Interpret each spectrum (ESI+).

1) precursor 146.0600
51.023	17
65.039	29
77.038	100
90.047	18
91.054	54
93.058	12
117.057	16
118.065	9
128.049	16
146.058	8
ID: Ion formula C9H8NO+; adduct and structure open. Retention time: 3.0 min.
Annotated peaks: m/z 51.023 C4H3+ loss of C5H5NO | m/z 65.039 C5H5+ loss of C4H3NO | m/z 77.038 C6H5+ loss of C3H3NO | m/z 90.047 C7H6+• | m/z 91.054 C7H7+ loss of C2HNO | m/z 93.058 C6H7N+• | m/z 117.057 C8H7N+• | m/z 118.065 C8H8N+ loss of CO | m/z 128.049 C9H6N+ loss of H2O | m/z 146.058 precursor

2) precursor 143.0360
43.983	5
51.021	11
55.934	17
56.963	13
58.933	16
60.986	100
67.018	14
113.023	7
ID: Unknown. Retention time: 5.1 min.

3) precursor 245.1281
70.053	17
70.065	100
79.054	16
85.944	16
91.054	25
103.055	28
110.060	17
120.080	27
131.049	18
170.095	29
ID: Ion formula C14H17N2O2+; adduct and structure open. Retention time: 4.7 min.
Annotated peaks: m/z 70.065 C4H8N+ loss of C10H9NO2 | m/z 79.054 C6H7+ loss of C8H10N2O2 | m/z 91.054 C7H7+ loss of C7H10N2O2 | m/z 103.055 C8H7+ loss of C6H10N2O2 | m/z 110.060 C6H8NO+ loss of C8H9NO | m/z 120.080 C8H10N+ loss of C6H7NO2 | m/z 131.049 C9H7O+ loss of C5H10N2O | m/z 170.095 C12H12N+ loss of C2H5NO2

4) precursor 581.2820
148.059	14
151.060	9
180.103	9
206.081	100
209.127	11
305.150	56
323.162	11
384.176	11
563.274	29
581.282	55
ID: No confident match or formula. Retention time: 3.2 min.

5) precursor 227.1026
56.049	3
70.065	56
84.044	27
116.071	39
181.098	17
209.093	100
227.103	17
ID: PyroGlu-Pro, C10H14N2O4, [M+H]+, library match (level 2). SMILES O=C(O)C1CCCN1C(=O)C1CCC(=O)N1. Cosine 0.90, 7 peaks. Retention time: 2.5 min.
Annotated peaks: m/z 56.049 C3H6N+ loss of C7H9NO4 | m/z 70.065 C4H8N+ pyrrolinium (proline/pyrrolidine immonium) | m/z 84.044 C4H6NO+ loss of C6H9NO3 | m/z 116.071 C5H10NO2+ loss of C5H5NO2 | m/z 227.103 precursor

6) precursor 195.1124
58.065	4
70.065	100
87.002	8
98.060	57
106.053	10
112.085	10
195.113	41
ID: Ion formula C10H15N2O2+; adduct and structure open. Retention time: 3.0 min.
Annotated peaks: m/z 70.065 C4H8N+ loss of C6H7NO2 | m/z 98.060 C5H8NO+ loss of C5H7NO | m/z 195.113 precursor

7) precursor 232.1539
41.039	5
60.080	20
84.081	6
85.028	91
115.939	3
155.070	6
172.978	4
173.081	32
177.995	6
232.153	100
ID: Lipid: CAR 4:0 (C11H21NO4, [M+H]+). The spectrum gives chain length, not branching or attachment site. Retention time: 2.6 min.
Annotated peaks: m/z 41.039 C3H5+ loss of C8H17NO4 | m/z 60.080 C3H10N+ loss of C8H12O4 | m/z 84.081 C5H10N+ loss of C6H12O4 | m/z 85.028 C4H5O2+ loss of C7H17NO2 | m/z 155.070 C8H11O3+ loss of C3H11NO | m/z 232.153 precursor

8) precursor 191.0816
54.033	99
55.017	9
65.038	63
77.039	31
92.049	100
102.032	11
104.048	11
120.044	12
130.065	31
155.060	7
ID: Formula C10H10N2O2, ion [M+H]+. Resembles 2-[(1S)-1-hydroxyethyl]-1H-quinazolin-4-one (CC(O)c1nc(=O)c2ccccc2[nH]1) but not peak for peak; possibly an isomer. Retention time: 3.9 min.
Annotated peaks: m/z 54.033 C3H4N+ loss of C7H7NO2 | m/z 55.017 C3H3O+ loss of C7H8N2O | m/z 65.038 C5H5+ loss of C5H6N2O2 | m/z 77.039 C6H5+ loss of C4H6N2O2 | m/z 92.049 C6H6N+ loss of C4H5NO2 | m/z 120.044 C7H6NO+ loss of C3H5NO | m/z 130.065 C9H8N+ loss of CH3NO2 | m/z 155.060 C10H7N2+ loss of 2 H2O

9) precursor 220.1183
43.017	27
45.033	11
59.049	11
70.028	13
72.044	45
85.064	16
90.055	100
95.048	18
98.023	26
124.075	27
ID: C9H17NO5, seen as [M+H]+. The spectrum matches pantothenic acid, C(O)C(C)(C)C(O)C(=O)NCCC(=O)O (MSI level 2). Retention time: 2.3 min.
Annotated peaks: m/z 43.017 C2H3O+ loss of C7H15NO4 | m/z 45.033 C2H5O+ loss of C7H13NO4 | m/z 59.049 C3H7O+ loss of C6H11NO4 | m/z 70.028 C3H4NO+ loss of C6H14O4 | m/z 72.044 C3H6NO+ loss of C6H12O4 | m/z 85.064 C5H9O+ loss of C4H9NO4 | m/z 90.055 C3H8NO2+ loss of C6H10O3 | m/z 95.048 C6H7O+ loss of C3H11NO4 | m/z 98.023 C4H4NO2+ loss of C5H14O3 | m/z 124.075 C7H10NO+ loss of C2H8O4

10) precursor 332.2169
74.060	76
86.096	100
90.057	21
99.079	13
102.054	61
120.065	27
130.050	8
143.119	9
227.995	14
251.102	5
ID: C15H30N3O5+; most likely C15H29N3O5 as [M+H]+. No structure assigned. Class: Carboxylic acids and derivatives. Retention time: 4.3 min.
Annotated peaks: m/z 74.060 C3H8NO+ | m/z 86.096 C5H12N+ | m/z 99.079 C6H11O+ | m/z 102.054 C4H8NO2+ | m/z 120.065 C4H10NO3+ | m/z 130.050 C5H8NO3+

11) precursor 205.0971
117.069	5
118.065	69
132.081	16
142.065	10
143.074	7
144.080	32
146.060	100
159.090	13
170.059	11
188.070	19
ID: [M+H]+, C11H12N2O2, NC(Cc1c[nH]c2ccccc12)C(=O)O, Tryptophan [level 2]. Compound class: Indoles and derivatives. Retention time: 2.8 min.
Annotated peaks: m/z 117.069 C9H9+ loss of C2H4N2O2 | m/z 118.065 C8H8N+ loss of C3H5NO2 | m/z 132.081 C9H10N+ loss of C2H3NO2 | m/z 142.065 C10H8N+ loss of CH5NO2 | m/z 144.080 C10H10N+ loss of CH3NO2 | m/z 146.060 C9H8NO+ loss of C2H5NO | m/z 159.090 C10H11N2+ tryptophan immonium | m/z 170.059 C11H8NO+ loss of H2O + NH3 | m/z 188.070 C11H10NO2+ loss of NH3

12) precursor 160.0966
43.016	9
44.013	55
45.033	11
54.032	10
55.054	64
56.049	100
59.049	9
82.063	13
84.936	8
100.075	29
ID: Ion formula C7H14NO3+; adduct and structure open. Retention time: 2.4 min.
Annotated peaks: m/z 44.013 CH2NO+ loss of C6H12O2 | m/z 45.033 C2H5O+ loss of C5H9NO2 | m/z 55.054 C4H7+ loss of C3H7NO3 | m/z 56.049 C3H6N+ loss of C4H8O3 | m/z 59.049 C3H7O+ loss of C4H7NO2 | m/z 100.075 C5H10NO+ loss of C2H4O2

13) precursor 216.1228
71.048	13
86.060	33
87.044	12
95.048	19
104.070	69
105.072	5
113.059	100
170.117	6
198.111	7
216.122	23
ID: C10H18NO4+; most likely C10H17NO4 as [M+H]+. No structure assigned. Class: Carboxylic acids and derivatives. Retention time: 3.2 min.
Ranked candidates for C10H17NO4 [M+H]+: 22% Fuscoatramide, CC(=CC(=O)NCCCC(=O)O)CCO | 5% CC(=O)CCCC(=O)NCCCC(=O)O (in silico) | 73% none of these
Annotated peaks: m/z 71.048 C4H7O+ loss of C6H11NO3 | m/z 86.060 C4H8NO+ loss of C6H10O3 | m/z 87.044 C4H7O2+ loss of C6H11NO2 | m/z 95.048 C6H7O+ loss of C4H11NO3 | m/z 104.070 C4H10NO2+ loss of C6H8O2 | m/z 113.059 C6H9O2+ loss of C4H9NO2 | m/z 170.117 C9H16NO2+ loss of CH2O2 | m/z 198.111 C10H16NO3+ loss of H2O | m/z 216.122 precursor

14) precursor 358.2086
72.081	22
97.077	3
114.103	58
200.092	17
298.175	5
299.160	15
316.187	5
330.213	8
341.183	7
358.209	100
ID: Putatively 3-[[(2S)-1-(4-carbamimidamidobutylamino)-4-methyl-1-oxopentan-2-yl]carbamoyl]oxirane-2-carboxylic acid (C15H27N5O5, [M+H]+): CC(C)CC(NC(=O)C1OC1C(=O)O)C(=O)NCCCCN=C(N)N Regioisomers cannot be ruled out by MS2. (Organoheterocyclic compounds / Epoxides). Retention time: 3.0 min.
Annotated peaks: m/z 72.081 C4H10N+ | m/z 97.077 C5H9N2+ | m/z 114.103 C5H12N3+ | m/z 200.092 C9H14NO4+ loss of C6H14N4O | m/z 298.175 C14H24N3O4+ loss of CH4N2O | m/z 299.160 C14H23N2O5+ loss of CH5N3 | m/z 330.213 C14H28N5O4+ loss of CO | m/z 358.209 precursor

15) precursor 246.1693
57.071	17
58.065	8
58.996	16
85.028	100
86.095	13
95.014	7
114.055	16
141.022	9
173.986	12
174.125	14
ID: Ion formula C12H24NO4+; adduct and structure open. Retention time: 3.5 min.
Annotated peaks: m/z 58.065 C3H8N+ loss of C9H16O4 | m/z 85.028 C4H5O2+ loss of C8H19NO2 | m/z 86.095 C5H12N+ loss of C7H12O4 | m/z 114.055 C5H8NO2+ loss of C7H16O2

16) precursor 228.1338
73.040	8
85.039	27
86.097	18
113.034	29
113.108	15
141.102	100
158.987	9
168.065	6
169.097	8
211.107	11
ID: C10H18N3O3+; most likely C10H17N3O3 as [M+H]+. No structure assigned. Retention time: 2.7 min.
Ranked candidates for C10H17N3O3 [M+H]+: 38% Cordycedipeptide A, CCC(C)C1NC(=O)C(CC(N)=O)NC1=O | 18% CC(C)CC1NC(=O)C(CC(N)=O)NC1=O | 44% none of these
Annotated peaks: m/z 73.040 C2H5N2O+ loss of C8H13NO2 | m/z 85.039 C3H5N2O+ loss of C7H13NO2 | m/z 86.097 C5H12N+ loss of C5H6N2O3 | m/z 113.034 C4H5N2O2+ loss of C6H13NO | m/z 141.102 C7H13N2O+ loss of C3H5NO2 | m/z 168.065 C8H10NO3+ loss of C2H8N2 | m/z 169.097 C8H13N2O2+ loss of C2H5NO | m/z 211.107 C10H15N2O3+ loss of NH3

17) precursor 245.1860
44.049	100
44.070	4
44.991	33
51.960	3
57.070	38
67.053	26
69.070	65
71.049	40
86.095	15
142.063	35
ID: Ion formula C12H25N2O3+; adduct and structure open. Retention time: 4.3 min.
Annotated peaks: m/z 44.049 C2H6N+ | m/z 57.070 C4H9+ loss of C8H16N2O3 | m/z 69.070 C5H9+ loss of C7H16N2O3 | m/z 71.049 C4H7O+ loss of C8H18N2O2 | m/z 86.095 C5H12N+ loss of C7H13NO3

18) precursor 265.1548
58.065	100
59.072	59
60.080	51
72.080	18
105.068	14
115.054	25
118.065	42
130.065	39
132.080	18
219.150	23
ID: Ion formula C14H21N2O3+; adduct and structure open. Retention time: 3.4 min.
Annotated peaks: m/z 58.065 C3H8N+ | m/z 60.080 C3H10N+ | m/z 72.080 C4H10N+ loss of C10H11NO3 | m/z 115.054 C9H7+ loss of C5H14N2O3 | m/z 118.065 C8H8N+ loss of C6H13NO3 | m/z 130.065 C9H8N+ loss of C5H13NO3 | m/z 132.080 C9H10N+ loss of C5H11NO3

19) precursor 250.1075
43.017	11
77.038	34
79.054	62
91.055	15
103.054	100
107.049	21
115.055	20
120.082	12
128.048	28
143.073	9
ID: Ion formula C13H16NO4+; adduct and structure open. Class: Carboxylic acids and derivatives. Possibly formed in the source. Retention time: 3.3 min.
Annotated peaks: m/z 77.038 C6H5+ loss of C7H11NO4 | m/z 79.054 C6H7+ loss of C7H9NO4 | m/z 91.055 C7H7+ loss of C6H9NO4 | m/z 103.054 C8H7+ loss of C5H9NO4 | m/z 107.049 C7H7O+ loss of C6H9NO3 | m/z 115.055 C9H7+ loss of C4H9NO4 | m/z 128.048 C9H6N+ loss of C4H10O4

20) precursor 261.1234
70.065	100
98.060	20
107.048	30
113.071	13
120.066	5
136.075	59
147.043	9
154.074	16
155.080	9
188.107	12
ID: [M+H]+ of cyclo(tyrosyl-prolyl) (C14H16N2O3); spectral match. O=C1C(Cc2ccc(O)cc2)N=C(O)C2CCCN12. Compound class: Carboxylic acids and derivatives. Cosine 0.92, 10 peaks. Retention time: 3.4 min.
Annotated peaks: m/z 70.065 C4H8N+ pyrrolinium (proline/pyrrolidine immonium) | m/z 98.060 C5H8NO+ loss of C9H9NO2 | m/z 107.048 C7H7O+ hydroxybenzyl | m/z 113.071 C5H9N2O+ loss of C9H8O2 | m/z 136.075 C8H10NO+ tyrosine immonium | m/z 147.043 C9H7O2+ loss of C5H10N2O | m/z 188.107 C12H14NO+ loss of C2H3NO2

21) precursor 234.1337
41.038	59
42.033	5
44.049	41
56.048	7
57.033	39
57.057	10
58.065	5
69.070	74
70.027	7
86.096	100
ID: C10H20NO5+; most likely C10H19NO5 as [M+H]+. No structure assigned. Class: Carboxylic acids and derivatives. Retention time: 3.6 min.
Annotated peaks: m/z 41.038 C3H5+ loss of C7H15NO5 | m/z 42.033 C2H4N+ loss of C8H16O5 | m/z 44.049 C2H6N+ loss of C8H14O5 | m/z 56.048 C3H6N+ loss of C7H14O5 | m/z 57.033 C3H5O+ loss of C7H15NO4 | m/z 58.065 C3H8N+ loss of C7H12O5 | m/z 69.070 C5H9+ loss of C5H11NO5 | m/z 86.096 C5H12N+ loss of C5H8O5

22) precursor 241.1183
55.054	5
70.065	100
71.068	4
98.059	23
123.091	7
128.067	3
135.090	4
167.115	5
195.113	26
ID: C11H17N2O4+; most likely C11H16N2O4 as [M+H]+. No structure assigned. Retention time: 2.8 min.
Ranked candidates for C11H16N2O4 [M+H]+: 22% Matsudipeptide A, CC1OOC(C)N2C(=O)C3CCCN3C(=O)C12 | 5% O=C1CCCC(C(=O)N2CCCC2C(=O)O)N1 (in silico) | 3% CC1(O)CCN2C(=O)C3CCCN3C(=O)C21O (in silico) | 3% O=CN1CCCC1C(=O)N1CCCC1C(=O)O (in silico) | 67% none of these
Annotated peaks: m/z 55.054 C4H7+ loss of C7H10N2O4 | m/z 70.065 C4H8N+ loss of C7H9NO4 | m/z 98.059 C5H8NO+ loss of C6H9NO3 | m/z 123.091 C7H11N2+ loss of C4H6O4 | m/z 195.113 C10H15N2O2+ loss of CH2O2

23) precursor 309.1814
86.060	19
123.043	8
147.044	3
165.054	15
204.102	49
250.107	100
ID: C16H25N2O4+; most likely C16H25N2O4 as [M]+. No structure assigned. Retention time: 2.2 min.
Ranked candidates for C16H25N2O4 [M]+: 23% C[N+](C)(C)CCCC(=O)NC(Cc1ccc(O)cc1)C(=O)O (in silico) | 77% none of these
Annotated peaks: m/z 86.060 C4H8NO+ | m/z 123.043 C7H7O2+ loss of C9H18N2O2 | m/z 165.054 C9H9O3+ loss of C7H16N2O | m/z 204.102 C12H14NO2+ loss of C4H11NO2 | m/z 250.107 C13H16NO4+ loss of C3H9N

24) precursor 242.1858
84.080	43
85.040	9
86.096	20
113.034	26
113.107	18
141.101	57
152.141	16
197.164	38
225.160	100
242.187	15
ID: C12H24N3O2+; most likely C12H23N3O2 as [M+H]+. No structure assigned. Retention time: 2.4 min.
Ranked candidates for C12H23N3O2 [M+H]+: 40% 3-(4-aminobutyl)-6-(2-methylpropyl)piperazine-2,5-dione, CC(C)CC1NC(=O)C(CCCCN)NC1=O | 10% 3-(4-aminobutyl)-6-[(2S)-butan-2-yl]piperazine-2,5-dione, CCC(C)C1NC(=O)C(CCCCN)NC1=O (in silico) | 50% none of these
Annotated peaks: m/z 84.080 C5H10N+ loss of C7H14N2O2 | m/z 85.040 C3H5N2O+ loss of C9H19NO | m/z 86.096 C5H12N+ loss of C7H12N2O2 | m/z 113.034 C4H5N2O2+ loss of C8H19N | m/z 113.107 C6H13N2+ loss of C6H11NO2 | m/z 141.101 C7H13N2O+ loss of C5H11NO | m/z 197.164 C11H21N2O+ loss of CH3NO | m/z 225.160 C12H21N2O2+ loss of NH3 | m/z 242.187 precursor

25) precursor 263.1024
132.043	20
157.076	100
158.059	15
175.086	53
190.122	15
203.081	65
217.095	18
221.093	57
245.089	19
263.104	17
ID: C13H15N2O4+; most likely C13H14N2O4 as [M+H]+. No structure assigned. Class: Indoles and derivatives. Retention time: 3.6 min.
Ranked candidates for C13H14N2O4 [M+H]+: 40% CC(=O)N1C(C(=O)O)CC2(O)c3ccccc3NC12 | 16% 2-acetamido-3-(2-oxo-1,3-dihydroindol-3-yl)propanoic acid, CC(=O)NC(CC1C(=O)Nc2ccccc21)C(=O)O | 44% none of these
Annotated peaks: m/z 132.043 C8H6NO+ loss of C5H9NO3 | m/z 157.076 C10H9N2+ loss of C3H6O4 | m/z 158.059 C10H8NO+ loss of C3H7NO3 | m/z 175.086 C10H11N2O+ loss of C3H4O3 | m/z 203.081 C11H11N2O2+ loss of C2H4O2 | m/z 263.104 precursor

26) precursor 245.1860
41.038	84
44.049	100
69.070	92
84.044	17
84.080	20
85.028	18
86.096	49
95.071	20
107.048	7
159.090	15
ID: C12H25N2O3+; most likely C12H24N2O3 as [M+H]+. No structure assigned. Class: Carboxylic acids and derivatives. Retention time: 3.3 min.
Annotated peaks: m/z 41.038 C3H5+ | m/z 44.049 C2H6N+ | m/z 69.070 C5H9+ loss of C7H16N2O3 | m/z 84.044 C4H6NO+ loss of C8H19NO2 | m/z 84.080 C5H10N+ loss of C7H15NO3 | m/z 85.028 C4H5O2+ loss of C8H20N2O | m/z 86.096 C5H12N+ loss of C7H13NO3 | m/z 107.048 C7H7O+ loss of C5H18N2O2

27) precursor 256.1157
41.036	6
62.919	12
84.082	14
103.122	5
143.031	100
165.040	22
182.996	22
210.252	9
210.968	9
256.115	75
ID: C10H19NNaO5+; most likely C10H19NO5 as [M+Na]+. No structure assigned. Class: Carboxylic acids and derivatives. This ion alone may not settle the call. Retention time: 3.6 min.
Annotated peaks: m/z 143.031 C4H8NaO4+ loss of C6H11NO | m/z 256.115 precursor

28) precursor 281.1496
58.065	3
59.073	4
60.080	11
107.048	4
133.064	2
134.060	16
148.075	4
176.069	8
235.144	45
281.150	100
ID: Tentative composition C14H21N2O4+. Class: Carboxylic acids and derivatives. Retention time: 2.2 min.
Ranked candidates for C14H20N2O4 [M+H]+: 17% CCC(C)C(N=Cc1c(CO)cnc(C)c1O)C(=O)O | 3% Val-Tyr, CC(C)C(N)C(=O)NC(Cc1ccc(O)cc1)C(=O)O | 80% none of these
Annotated peaks: m/z 58.065 C3H8N+ | m/z 60.080 C3H10N+ | m/z 107.048 C7H7O+ loss of C7H14N2O3 | m/z 134.060 C8H8NO+ loss of C6H13NO3 | m/z 148.075 C9H10NO+ loss of C5H11NO3 | m/z 176.069 C10H10NO2+ loss of C4H11NO2 | m/z 235.144 C13H19N2O2+ loss of CH2O2 | m/z 281.150 precursor

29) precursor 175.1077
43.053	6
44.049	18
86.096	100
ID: C7H15N2O3+; most likely C7H14N2O3 as [M+H]+. No structure assigned. Class: Carboxylic acids and derivatives. Retention time: 3.6 min.
Ranked candidates for C7H14N2O3 [M+H]+: 26% CC(C)CC(NC(N)=O)C(=O)O | 5% CC(C)CC(N)C(=O)NC(=O)O (in silico) | 69% none of these
Annotated peaks: m/z 43.053 C3H7+ loss of C4H8N2O3 | m/z 44.049 C2H6N+ loss of C5H9NO3 | m/z 86.096 C5H12N+ loss of C2H3NO3

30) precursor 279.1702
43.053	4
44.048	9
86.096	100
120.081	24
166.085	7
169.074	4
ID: H-Leu-Phe-OH, C15H22N2O3, [M+H]+, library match (level 2). SMILES CC(C)CC(N)C(=O)NC(Cc1ccccc1)C(=O)O Stereochemistry is not determined. (Organic acids and derivatives / Carboxylic acids and derivatives). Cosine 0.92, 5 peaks. Retention time: 4.2 min.
Annotated peaks: m/z 43.053 C3H7+ | m/z 44.048 C2H6N+ | m/z 86.096 C5H12N+ loss of C10H11NO3 | m/z 120.081 C8H10N+ loss of C7H13NO3 | m/z 166.085 C9H12NO2+ loss of C6H11NO

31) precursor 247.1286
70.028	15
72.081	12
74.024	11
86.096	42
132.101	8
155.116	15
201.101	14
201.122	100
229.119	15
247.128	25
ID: C10H19N2O5+; most likely C10H18N2O5 as [M+H]+. No structure assigned. Retention time: 2.6 min.
Ranked candidates for C10H18N2O5 [M+H]+: 43% beta-Aspartylleucine, CC(C)CC(NC(=O)CC(N)C(=O)O)C(=O)O | 3% Asp-Ile, CCC(C)C(NC(=O)C(N)CC(=O)O)C(=O)O | 54% none of these
Annotated peaks: m/z 70.028 C3H4NO+ loss of C7H15NO4 | m/z 72.081 C4H10N+ loss of C6H9NO5 | m/z 74.024 C2H4NO2+ loss of C8H15NO3 | m/z 86.096 C5H12N+ loss of C5H7NO5 | m/z 132.101 C6H14NO2+ loss of C4H5NO3 | m/z 201.122 C9H17N2O3+ loss of CH2O2 | m/z 247.128 precursor

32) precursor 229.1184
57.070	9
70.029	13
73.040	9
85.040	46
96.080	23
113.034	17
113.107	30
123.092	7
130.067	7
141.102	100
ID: C10H17N2O4+; most likely C10H16N2O4 as [M+H]+. No structure assigned. Class: Carboxylic acids and derivatives. Retention time: 3.1 min.
Ranked candidates for C10H16N2O4 [M+H]+: 10% 2-(5-butan-2-yl-3,6-dioxopiperazin-2-yl)acetic acid, CCC(C)C1NC(=O)C(CC(=O)O)NC1=O (in silico) | 9% CC(C)CC1NC(=O)C(CC(=O)O)NC1=O | 81% none of these
Annotated peaks: m/z 57.070 C4H9+ loss of C6H8N2O4 | m/z 70.029 C3H4NO+ loss of C7H13NO3 | m/z 73.040 C2H5N2O+ loss of C8H12O3 | m/z 85.040 C3H5N2O+ loss of C7H12O3 | m/z 96.080 C6H10N+ loss of C4H7NO4 | m/z 113.034 C4H5N2O2+ loss of C6H12O2 | m/z 113.107 C6H13N2+ loss of C4H4O4 | m/z 123.092 C7H11N2+ loss of C3H6O4 | m/z 141.102 C7H13N2O+ loss of C3H4O3

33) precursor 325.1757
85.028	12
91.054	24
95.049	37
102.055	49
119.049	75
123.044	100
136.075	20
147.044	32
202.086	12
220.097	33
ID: Ion formula C16H25N2O5+; adduct and structure open. Retention time: 2.2 min.
Ranked candidates for C16H25N2O5 [M]+: 22% C[N+](C)(C)CC(O)CC(=O)NC(Cc1ccc(O)cc1)C(=O)O (in silico) | 78% none of these
Annotated peaks: m/z 85.028 C4H5O2+ | m/z 91.054 C7H7+ | m/z 95.049 C6H7O+ | m/z 102.055 C4H8NO2+ | m/z 119.049 C8H7O+ | m/z 123.044 C7H7O2+ | m/z 136.075 C8H10NO+ loss of C8H15NO4 | m/z 147.044 C9H7O2+ loss of C7H18N2O3 | m/z 220.097 C12H14NO3+ loss of C4H11NO2

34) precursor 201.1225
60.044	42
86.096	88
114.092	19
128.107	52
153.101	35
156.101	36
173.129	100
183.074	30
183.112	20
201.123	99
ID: Ion formula C9H17N2O3+; adduct and structure open. Possibly formed in the source. Retention time: 2.6 min.
Annotated peaks: m/z 60.044 C2H6NO+ loss of C7H11NO2 | m/z 86.096 C5H12N+ loss of C4H5NO3 | m/z 128.107 C7H14NO+ loss of C2H3NO2 | m/z 156.101 C8H14NO2+ loss of CH3NO | m/z 173.129 C8H17N2O2+ loss of CO | m/z 183.112 C9H15N2O2+ loss of H2O | m/z 201.123 precursor

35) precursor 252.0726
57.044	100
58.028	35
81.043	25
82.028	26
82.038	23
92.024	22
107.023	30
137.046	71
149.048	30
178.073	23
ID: C9H10N5O4+; most likely C9H9N5O4 as [M+H]+. No structure assigned. Retention time: 3.9 min.
Annotated peaks: m/z 57.044 C2H5N2+ loss of C7H5N3O4 | m/z 58.028 C2H4NO+ loss of C7H6N4O3 | m/z 82.028 C4H4NO+ loss of C5H6N4O3 | m/z 92.024 C4H2N3+ loss of C5H8N2O4 | m/z 137.046 C5H5N4O+ loss of C4H5NO3

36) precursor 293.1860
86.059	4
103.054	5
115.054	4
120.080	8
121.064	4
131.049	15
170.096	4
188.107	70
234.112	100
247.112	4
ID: C16H25N2O3+; most likely C16H25N2O3 as [M]+. No structure assigned. Retention time: 3.5 min.
Ranked candidates for C16H25N2O3 [M]+: 22% C[N+](C)(C)CCCC(=O)NC(Cc1ccccc1)C(=O)O (in silico) | 78% none of these
Annotated peaks: m/z 103.054 C8H7+ loss of C8H18N2O3 | m/z 120.080 C8H10N+ loss of C8H15NO3 | m/z 131.049 C9H7O+ loss of C7H18N2O2 | m/z 188.107 C12H14NO+ loss of C4H11NO2 | m/z 234.112 C13H16NO3+ loss of C3H9N

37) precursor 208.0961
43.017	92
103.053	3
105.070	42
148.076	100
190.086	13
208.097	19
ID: C11H14NO3+; most likely C11H13NO3 as [M+H]+. No structure assigned. Retention time: 5.2 min.
Annotated peaks: m/z 43.017 C2H3O+ loss of C9H11NO2 | m/z 105.070 C8H9+ loss of C3H5NO3 | m/z 148.076 C9H10NO+ loss of C2H4O2 | m/z 190.086 C11H12NO2+ loss of H2O | m/z 208.097 precursor

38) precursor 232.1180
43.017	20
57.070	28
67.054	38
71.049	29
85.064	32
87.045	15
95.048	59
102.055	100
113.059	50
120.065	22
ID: C10H18NO5+; most likely C10H17NO5 as [M+H]+. No structure assigned. Retention time: 3.1 min.
Ranked candidates for C10H17NO5 [M+H]+: 18% CC(=CC(=O)N(O)CCCC(=O)O)CCO (in silico) | 82% none of these
Annotated peaks: m/z 43.017 C2H3O+ loss of C8H15NO4 | m/z 57.070 C4H9+ loss of C6H9NO5 | m/z 67.054 C5H7+ loss of C5H11NO5 | m/z 71.049 C4H7O+ loss of C6H11NO4 | m/z 85.064 C5H9O+ loss of C5H9NO4 | m/z 87.045 C4H7O2+ loss of C6H11NO3 | m/z 95.048 C6H7O+ loss of C4H11NO4 | m/z 102.055 C4H8NO2+ loss of C6H10O3 | m/z 113.059 C6H9O2+ loss of C4H9NO3 | m/z 120.065 C4H10NO3+ loss of C6H8O2

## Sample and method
Organism or sample type: Aspergillus section Flavi
Acquired on: Agilent Quadrupole Time-of-Flight LC/MS
Study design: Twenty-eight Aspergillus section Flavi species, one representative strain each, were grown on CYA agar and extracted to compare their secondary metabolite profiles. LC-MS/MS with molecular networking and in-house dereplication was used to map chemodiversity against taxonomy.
Time: 7 days
Medium: Czapek yeast agar (CYA)
Extract: isopropanol:ethyl acetate (1:3) with 1% formic acid
Material: agar culture plugs
Study: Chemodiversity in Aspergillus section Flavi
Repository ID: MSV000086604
